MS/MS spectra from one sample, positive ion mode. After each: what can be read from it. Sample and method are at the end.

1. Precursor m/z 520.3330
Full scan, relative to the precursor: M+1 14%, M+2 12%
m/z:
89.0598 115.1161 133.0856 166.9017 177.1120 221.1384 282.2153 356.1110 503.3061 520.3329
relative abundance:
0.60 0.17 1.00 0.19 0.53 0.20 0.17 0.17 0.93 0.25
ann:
[C4H9O2+] - [C6H13O3+] - [C8H17O4+] [C10H21O5+] - - [C22H47O12+ (loss of NH3)] [C22H50NO12+ (precursor)]
ID: [M+NH4]+ of C22H46O12: undecaethylene glycol, OCCOCCOCCOCCOCCOCCOCCOCCOCCOCCOCCO, or an isomer much like it. Class: Organooxygen compounds. Elutes at 93 s. Energy setting: 23.
Structure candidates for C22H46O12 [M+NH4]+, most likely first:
  undecaethylene glycol, OCCOCCOCCOCCOCCOCCOCCOCCOCCOCCOCCO, p=0.46
  not listed, p=0.54

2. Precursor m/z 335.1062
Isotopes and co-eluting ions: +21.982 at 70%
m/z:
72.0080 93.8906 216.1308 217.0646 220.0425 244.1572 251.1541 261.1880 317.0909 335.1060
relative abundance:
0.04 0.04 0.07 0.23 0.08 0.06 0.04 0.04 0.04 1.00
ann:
[C2H2NO2+] - - [C8H13N2O3S+] [C11H10NO2S+] - - - - [C16H19N2O4S+ (precursor)]
ID: Likely formula C16H18N2O4S ([M+H]+, ion C16H19N2O4S+). Elutes at 96 s. Energy setting: 23.
Structure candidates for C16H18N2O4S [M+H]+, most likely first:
  Penicillin G, CC1(C)SC2C(NC(=O)Cc3ccccc3)C(=O)N2C1C(=O)O, p=0.35
  not listed, p=0.65

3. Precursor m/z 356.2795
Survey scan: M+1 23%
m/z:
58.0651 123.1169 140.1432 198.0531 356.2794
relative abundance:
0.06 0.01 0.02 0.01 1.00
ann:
[C3H8N+] [C9H15+] [C9H18N+] - [C20H38NO4+ (precursor)]
ID: Likely formula C20H37NO4 ([M+H]+, ion C20H38NO4+). Class: Fatty Acyls. Elutes at 106 s. Energy setting: 23.

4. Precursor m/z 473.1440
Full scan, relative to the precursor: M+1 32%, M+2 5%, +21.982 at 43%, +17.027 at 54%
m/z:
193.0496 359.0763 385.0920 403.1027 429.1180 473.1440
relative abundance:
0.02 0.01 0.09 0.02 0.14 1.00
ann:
[C10H9O4+] [C18H15O8+] [C20H17O8+ (loss of C4H8O2)] [C20H19O9+ (loss of C4H6O)] [C22H21O9+ (loss of C2H4O)] [C24H25O10+ (precursor)]
ID: The ion is C24H25O10+. Elutes at 114 s. Energy setting: 23.

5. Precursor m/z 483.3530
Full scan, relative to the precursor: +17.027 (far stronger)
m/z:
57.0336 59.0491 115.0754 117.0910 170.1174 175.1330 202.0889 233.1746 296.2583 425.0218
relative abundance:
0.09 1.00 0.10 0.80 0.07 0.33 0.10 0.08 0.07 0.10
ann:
[C3H5O+] [C3H7O+] [C6H11O2+] [C6H13O2+] - [C9H19O3+] - [C12H25O4+] - -
ID: Tentative: PPG (8) (C24H50O9, [M+H]+), CC(O)COC(C)COC(C)COC(C)COC(C)COC(C)COC(C)COC(C)CO, or a close isomer. (Organic oxygen compounds > Organooxygen compounds). Elutes at 117 s. Energy setting: 23.

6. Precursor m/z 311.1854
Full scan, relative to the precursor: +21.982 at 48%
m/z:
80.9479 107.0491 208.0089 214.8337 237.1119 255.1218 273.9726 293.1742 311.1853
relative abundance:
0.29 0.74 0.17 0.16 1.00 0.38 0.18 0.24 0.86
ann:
- [C7H7O+] - - [C13H17O4+ (loss of C4H10O)] [C13H19O5+ (loss of C4H8)] - [C17H25O4+ (loss of H2O)] [C17H27O5+ (precursor)]
ID: Best ion formula, uncertain: C17H27O5+. Another ion of the same compound would help confirm this. Elutes at 118 s. Energy setting: 23.

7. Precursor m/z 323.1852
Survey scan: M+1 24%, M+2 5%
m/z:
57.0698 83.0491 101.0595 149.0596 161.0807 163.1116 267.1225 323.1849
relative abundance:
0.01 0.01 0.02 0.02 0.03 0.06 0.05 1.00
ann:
[C4H9+] [C5H7O+] [C5H9O2+] [C9H9O2+] [C7H13O4+] [C11H15O+] [C14H19O5+ (loss of C4H8)] [C18H27O5+ (precursor)]
ID: Best ion formula, uncertain: C18H27O5+. Elutes at 121 s. Energy setting: 23.

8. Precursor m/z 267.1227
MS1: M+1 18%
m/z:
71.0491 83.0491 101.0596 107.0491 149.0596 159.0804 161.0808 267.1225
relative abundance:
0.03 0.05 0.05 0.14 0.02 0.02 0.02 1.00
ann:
[C4H7O+] [C5H7O+] [C5H9O2+] [C7H7O+] [C9H9O2+] [C11H11O+] [C7H13O4+] [C14H19O5+ (precursor)]
ID: The ion is C14H19O5+. Elutes at 130 s. Energy setting: 23.

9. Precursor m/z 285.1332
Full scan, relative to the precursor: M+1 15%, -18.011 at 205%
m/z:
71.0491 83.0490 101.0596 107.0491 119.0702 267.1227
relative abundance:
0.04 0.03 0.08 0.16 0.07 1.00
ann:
- - [C5H9O2+] [C7H7O+] [C5H11O3+] [C14H19O5+ (loss of H2O)]
ID: Likely formula C14H20O6 ([M+H]+, ion C14H21O6+). Class: Fatty Acyls. Elutes at 131 s. Energy setting: 23.
Structure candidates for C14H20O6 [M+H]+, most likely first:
  O=C(CCc1ccc(O)cc1)OCC(CO)(CO)CO (in silico), p=0.21
  not listed, p=0.79

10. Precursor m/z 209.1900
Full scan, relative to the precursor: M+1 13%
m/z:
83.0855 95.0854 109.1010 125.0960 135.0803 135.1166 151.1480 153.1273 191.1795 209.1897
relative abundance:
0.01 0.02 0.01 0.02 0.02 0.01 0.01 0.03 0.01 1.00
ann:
[C6H11+] [C7H11+] [C8H13+] [C8H13O+ (loss of C6H12)] - [C10H15+ (loss of C4H10O)] [C11H19+ (loss of C3H6O)] [C10H17O+ (loss of C4H8)] [C14H23+ (loss of H2O)] [C14H25O+ (precursor)]
ID: The ion is C14H25O+. Elutes at 143 s. Energy setting: 23.

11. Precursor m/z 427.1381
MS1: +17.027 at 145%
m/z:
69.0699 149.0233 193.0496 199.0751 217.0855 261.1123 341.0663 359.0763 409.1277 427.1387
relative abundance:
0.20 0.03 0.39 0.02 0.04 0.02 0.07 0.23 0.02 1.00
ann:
[C5H9+] [C8H5O3+] [C10H9O4+] - [C13H13O3+] [C15H17O4+] [C18H13O7+ (loss of C5H10O)] [C18H15O8+ (loss of C5H8)] [C23H21O7+ (loss of H2O)] [C23H23O8+ (precursor)]
ID: Best ion formula, uncertain: C23H23O8+. Elutes at 144 s. Energy setting: 23.

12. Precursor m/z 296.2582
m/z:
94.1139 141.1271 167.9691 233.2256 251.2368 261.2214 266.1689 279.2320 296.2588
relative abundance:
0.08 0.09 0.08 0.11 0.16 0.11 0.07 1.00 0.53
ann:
- [C9H17O+] - [C17H29+ (loss of CH5NO2)] [C17H31O+ (loss of CH3NO)] [C18H29O+ (loss of H2O + NH3)] - [C18H31O2+ (loss of NH3)] [C18H34NO2+ (precursor)]
ID: The ion is C18H34NO2+. Class: Fatty Acyls. Elutes at 146 s. Energy setting: 23.

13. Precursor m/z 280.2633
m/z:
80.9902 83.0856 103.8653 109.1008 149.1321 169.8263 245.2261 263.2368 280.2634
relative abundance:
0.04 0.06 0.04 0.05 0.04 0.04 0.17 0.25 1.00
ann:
- [C6H11+] - [C8H13+] [C11H17+] - [C18H29+ (loss of H2O + NH3)] [C18H31O+ (loss of NH3)] [C18H34NO+ (precursor)]
ID: The ion is C18H34NO+. Class: Fatty Acyls. Elutes at 174 s. Energy setting: 23.

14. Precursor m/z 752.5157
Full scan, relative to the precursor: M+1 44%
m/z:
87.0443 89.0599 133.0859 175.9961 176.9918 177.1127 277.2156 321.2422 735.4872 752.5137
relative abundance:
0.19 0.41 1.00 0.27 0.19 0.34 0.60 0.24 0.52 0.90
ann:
[C4H7O2+] [C4H9O2+] [C6H13O3+] - - [C8H17O4+] [C18H29O2+] [C20H33O3+] [C38H71O13+ (loss of NH3)] [C38H74NO13+ (precursor)]
ID: Likely formula C38H70O13 ([M+NH4]+, ion C38H74NO13+). Elutes at 185 s. Energy setting: 23.
Structure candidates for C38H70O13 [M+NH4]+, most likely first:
  CC(C)(C)CC(C)(C)c1ccc(OCCOCCOCCOCCOCCOCCOCCOCCOCCOCCOCCOCCO)cc1, p=0.43
  CCCCCCCCc1ccc(OCCOCCOCCOCCOCCOCCOCCOCCOCCOCCOCCOCCO)cc1, p=0.32
  not listed, p=0.25

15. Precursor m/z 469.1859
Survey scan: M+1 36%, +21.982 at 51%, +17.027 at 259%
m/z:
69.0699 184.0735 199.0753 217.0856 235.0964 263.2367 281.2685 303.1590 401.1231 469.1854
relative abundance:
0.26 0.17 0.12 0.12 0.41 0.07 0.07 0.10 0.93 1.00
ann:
[C5H9+] [C9H12O4+•] [C13H11O2+] [C13H13O3+] [C13H15O4+] - - [C18H23O4+] [C21H21O8+ (loss of C5H8)] [C26H29O8+ (precursor)]
ID: Best ion formula, uncertain: C26H29O8+. Elutes at 187 s. Energy setting: 23.
Structure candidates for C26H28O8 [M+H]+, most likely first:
  CC1(C)COC(=O)c2ccc(cc2)C(=O)OCC(C)(C)COC(=O)c2ccc(cc2)C(=O)OC1, p=0.10
  not listed, p=0.90

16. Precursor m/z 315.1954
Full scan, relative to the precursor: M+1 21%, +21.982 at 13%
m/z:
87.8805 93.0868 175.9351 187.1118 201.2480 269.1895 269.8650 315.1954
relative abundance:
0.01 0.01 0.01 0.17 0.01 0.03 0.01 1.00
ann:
- - - [C13H15O+] - [C19H25O+ (loss of CH2O2)] - [C20H27O3+ (precursor)]
ID: The ion is C20H27O3+. Class: Prenol lipids. Elutes at 189 s. Energy setting: 23.

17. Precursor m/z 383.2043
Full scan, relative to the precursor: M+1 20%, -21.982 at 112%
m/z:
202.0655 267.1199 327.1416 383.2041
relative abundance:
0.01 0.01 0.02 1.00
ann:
- [C12H20NaO5+] [C14H24NaO7+ (loss of C4H8)] [C18H32NaO7+ (precursor)]
ID: C18H32O7, seen as [M+Na]+; assigned to Tributyl citrate, CCCCOC(=O)CC(O)(CC(=O)OCCCC)C(=O)OCCCC. Elutes at 196 s. Energy setting: 23.
Structure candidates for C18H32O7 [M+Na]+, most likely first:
  Tributyl citrate, CCCCOC(=O)CC(O)(CC(=O)OCCCC)C(=O)OCCCC, p=0.95
  not listed, p=0.05

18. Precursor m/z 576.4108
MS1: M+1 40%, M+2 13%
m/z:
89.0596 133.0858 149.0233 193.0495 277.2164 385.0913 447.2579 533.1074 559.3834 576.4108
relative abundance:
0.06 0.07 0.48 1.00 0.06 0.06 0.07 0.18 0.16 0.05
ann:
[C4H9O2+] [C6H13O3+] [C8H5O3+] [C10H9O4+] [C18H29O2+] - [C22H39O9+] - [C30H55O9+ (loss of NH3)] [C30H58NO9+ (precursor)]
ID: Likely formula C30H54O9 ([M+NH4]+, ion C30H58NO9+). Class: Benzene and substituted derivatives. Elutes at 196 s. Energy setting: 23.
Structure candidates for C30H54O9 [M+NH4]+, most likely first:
  Anapoe-X-114, CC(C)(C)CC(C)(C)c1ccc(OCCOCCOCCOCCOCCOCCOCCOCCO)cc1, p=0.48
  CCCCCCCCc1ccc(OCCOCCOCCOCCOCCOCCOCCOCCO)cc1, p=0.04
  not listed, p=0.48

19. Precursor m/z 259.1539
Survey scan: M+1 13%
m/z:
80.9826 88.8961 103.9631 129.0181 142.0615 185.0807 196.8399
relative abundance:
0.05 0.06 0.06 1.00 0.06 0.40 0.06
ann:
[HO5+] - - [C5H5O4+] - [C9H13O4+ (loss of C4H10O)] -
ID: Likely formula C13H22O5 ([M+H]+, ion C13H23O5+). Elutes at 197 s. Energy setting: 23.
Structure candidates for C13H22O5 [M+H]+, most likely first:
  dibutyl 3-oxopentanedioate, CCCCOC(=O)CC(=O)CC(=O)OCCCC, p=0.08
  dibutyl 2-acetylpropanedioate, CCCCOC(=O)C(C(C)=O)C(=O)OCCCC, p=0.04
  not listed, p=0.88

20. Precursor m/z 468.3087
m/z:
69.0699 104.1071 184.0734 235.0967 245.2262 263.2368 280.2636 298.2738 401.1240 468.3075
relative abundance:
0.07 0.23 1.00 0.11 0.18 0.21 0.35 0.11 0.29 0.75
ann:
[C5H9+] [C5H14NO+] [C5H15NO4P+] [C13H15O4+] [C18H29+] - [C18H34NO+] [C18H36NO2+] - [C22H47NO7P+ (precursor)]
ID: The ion is C22H47NO7P+. Class: Glycerophospholipids. Elutes at 200 s. Energy setting: 23.

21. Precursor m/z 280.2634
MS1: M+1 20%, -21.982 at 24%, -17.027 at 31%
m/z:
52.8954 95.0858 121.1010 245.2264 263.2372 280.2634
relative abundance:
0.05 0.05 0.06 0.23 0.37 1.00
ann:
- [C7H11+] [C9H13+] [C18H29+ (loss of H2O + NH3)] [C18H31O+ (loss of NH3)] [C18H34NO+ (precursor)]
ID: The ion is C18H34NO+. Elutes at 202 s. Energy setting: 23.

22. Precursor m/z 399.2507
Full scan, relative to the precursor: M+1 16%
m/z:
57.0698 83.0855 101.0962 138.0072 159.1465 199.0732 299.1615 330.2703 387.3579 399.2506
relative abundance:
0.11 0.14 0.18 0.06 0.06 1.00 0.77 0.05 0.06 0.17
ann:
[C4H9+ (*CCCC)] [C6H11+] [C6H13O+ (*CCOCCCC)] - - [C6H16O5P+] [C12H28O6P+ (*OP(=O)(OCCOCCCC)OCCOCCCC)] - - [C18H40O7P+ (precursor)]
ID: Level 2: Tri(butoxyethyl)phosphate | C18H39O7P | [M+H]+ | CCCCOCCOP(=O)(OCCOCCCC)OCCOCCCC A positional isomer or stereoisomer could give the same spectrum. Compound class: Organic acids and derivatives / Organic phosphoric acids and derivatives. Elutes at 204 s. Energy setting: 23.

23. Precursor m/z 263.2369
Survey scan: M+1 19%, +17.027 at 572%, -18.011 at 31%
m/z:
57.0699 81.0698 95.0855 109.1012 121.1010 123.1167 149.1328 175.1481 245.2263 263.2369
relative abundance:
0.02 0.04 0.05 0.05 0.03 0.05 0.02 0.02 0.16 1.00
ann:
[C4H9+] [C6H9+] [C7H11+] [C8H13+] [C9H13+] [C9H15+] [C11H17+] [C13H19+ (loss of C5H12O)] [C18H29+ (loss of H2O)] [C18H31O+ (precursor)]
ID: The ion is C18H31O+. Class: Fatty Acyls. Elutes at 230 s. Energy setting: 23.

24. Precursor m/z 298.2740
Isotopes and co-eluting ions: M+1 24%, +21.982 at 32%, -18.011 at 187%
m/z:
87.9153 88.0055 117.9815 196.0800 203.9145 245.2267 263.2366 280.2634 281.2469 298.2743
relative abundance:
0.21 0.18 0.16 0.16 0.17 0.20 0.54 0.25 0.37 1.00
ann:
- - - - - [C18H29+ (loss of 2 H2O + NH3)] [C18H31O+ (loss of H2O + NH3)] [C18H34NO+ (loss of H2O)] [C18H33O2+ (loss of NH3)] [C18H36NO2+ (precursor)]
ID: The ion is C18H36NO2+. Elutes at 232 s. Energy setting: 23.

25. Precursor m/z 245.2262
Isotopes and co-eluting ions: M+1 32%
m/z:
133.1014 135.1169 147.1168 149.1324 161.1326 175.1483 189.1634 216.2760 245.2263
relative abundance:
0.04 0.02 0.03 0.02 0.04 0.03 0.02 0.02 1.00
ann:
[C10H13+] [C10H15+] [C11H15+ (loss of C7H14)] [C11H17+ (loss of C7H12)] [C12H17+ (loss of C6H12)] [C13H19+ (loss of C5H10)] [C14H21+ (loss of C4H8)] - [C18H29+ (precursor)]
ID: The ion is C18H29+. Possibly formed in the source. Elutes at 233 s. Energy setting: 23.

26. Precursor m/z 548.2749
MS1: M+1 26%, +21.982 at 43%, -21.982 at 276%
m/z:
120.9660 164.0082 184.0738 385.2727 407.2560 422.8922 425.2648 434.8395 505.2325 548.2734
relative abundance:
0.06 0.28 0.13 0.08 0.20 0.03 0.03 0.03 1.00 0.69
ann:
- [C2H8NNaO4P+] - [C25H37O3+] - - - - [C25H39NaO7P+ (loss of C2H5N)] [C27H44NNaO7P+ (precursor)]
ID: The ion is C27H44NNaO7P+. Class: Glycerophospholipids. Elutes at 254 s. Energy setting: 23.

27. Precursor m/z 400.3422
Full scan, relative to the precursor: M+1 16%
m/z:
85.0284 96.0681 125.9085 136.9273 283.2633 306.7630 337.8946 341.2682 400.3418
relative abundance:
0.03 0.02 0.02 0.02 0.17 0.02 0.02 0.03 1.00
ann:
[C4H5O2+] - - - [C18H35O2+] - - [C20H37O4+ (loss of C3H9N)] [C23H46NO4+ (precursor)]
ID: The ion is C23H46NO4+. Class: Fatty Acyls. Elutes at 256 s. Energy setting: 23.

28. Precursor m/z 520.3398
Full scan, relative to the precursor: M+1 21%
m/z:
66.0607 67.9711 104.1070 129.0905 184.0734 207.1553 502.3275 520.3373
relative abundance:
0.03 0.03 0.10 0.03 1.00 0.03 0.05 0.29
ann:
- - [C5H14NO+] - [C5H15NO4P+] - - [C26H51NO7P+ (precursor)]
ID: lysophosphatidylcholine; LPC 18:2; C26H50NO7P; [M+H]+. Elutes at 257 s. Energy setting: 23.

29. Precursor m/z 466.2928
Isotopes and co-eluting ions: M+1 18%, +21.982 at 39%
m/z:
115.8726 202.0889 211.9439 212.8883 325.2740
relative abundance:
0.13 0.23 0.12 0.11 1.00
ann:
- - - - [C20H37O3+]
ID: Lipid: LPE 17:1 (C22H44NO7P, [M+H]+). The chain is known only by its carbons and double bonds. Elutes at 260 s. Energy setting: 23.

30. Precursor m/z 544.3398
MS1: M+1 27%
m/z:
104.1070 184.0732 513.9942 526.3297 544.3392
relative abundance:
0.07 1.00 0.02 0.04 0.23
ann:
[C5H14NO+] [C5H15NO4P+] - - [C28H51NO7P+ (precursor)]
ID: LPC 20:4, C28H50NO7P, [M+H]+; lysophosphatidylcholine by its class-specific fragments. The chain is known only by its carbons and double bonds. Elutes at 261 s. Energy setting: 23.

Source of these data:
Organism or sample type: Homo sapiens
Mass spectrometer: Thermo Orbitrap Exploris 240
Material: cultured fibroblast cells
Strain: HFF-hTERT fibroblasts
Time: 24 hours post infection
Treatment: mock infection
Sample: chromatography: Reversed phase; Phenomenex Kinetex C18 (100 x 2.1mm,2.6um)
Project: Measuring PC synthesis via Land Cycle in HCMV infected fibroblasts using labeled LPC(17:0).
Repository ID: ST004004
